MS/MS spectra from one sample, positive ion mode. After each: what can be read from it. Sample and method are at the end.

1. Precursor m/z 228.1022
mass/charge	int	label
129.067	41
158.095	45
166.060	56
167.072	853	C12H9N+•
168.080	652	C12H10N+
169.082	68
182.096	999	C13H12N+
183.102	121
210.095	82
228.102	733	precursor
Which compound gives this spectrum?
Likely formula C14H13NO2 ([M+H]+, ion C14H14NO2+). RT = 141 s.
Chance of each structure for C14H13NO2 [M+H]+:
- 2-(3,4-dihydro-2H-carbazol-2-yl)acetic acid, O=C(O)CC1C=C2N=c3ccccc3=C2CC1: 0.19
- something else: 0.81

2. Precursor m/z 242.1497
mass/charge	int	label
84.043	119	C4H6NO+
86.095	507	C5H12N+
141.104	59
142.103	38
197.128	764	C10H17N2O2+
198.131	75
225.123	999	C11H17N2O3+
226.125	84
236.124	35
242.150	52	precursor
Which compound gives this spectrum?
Composition C11H20N3O3+; not identified further. Likely class: Carboxylic acids and derivatives. RT = 67 s

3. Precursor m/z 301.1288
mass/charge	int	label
130.064	999	C9H8N+
136.075	142	C8H10NO+
169.083	85
169.098	95	C8H13N2O2+
170.056	121	C6H8N3O3+
261.122	654	C14H17N2O3+
279.100	83
280.096	118
284.103	493	C15H14N3O3+
285.112	104	C15H15N3O3+•
Which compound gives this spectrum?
Tentative composition C15H17N4O3+. RT = 94 s

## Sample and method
Study organism: Homo sapiens
Mass spectrometer: maXis
Study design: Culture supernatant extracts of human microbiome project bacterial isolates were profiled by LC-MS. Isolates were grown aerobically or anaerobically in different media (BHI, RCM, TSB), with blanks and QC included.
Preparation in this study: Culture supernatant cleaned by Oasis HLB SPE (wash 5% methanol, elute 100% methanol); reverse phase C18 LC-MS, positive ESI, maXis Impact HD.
Material: culture supernatant
Extract: SPE, 100% methanol elution
Setting: anaerobic
Strain: Lactobacillus gasseri EX336960VC06
Medium: brain heart infusion broth
Method: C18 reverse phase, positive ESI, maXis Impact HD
Study: HMP cultures full set
MassIVE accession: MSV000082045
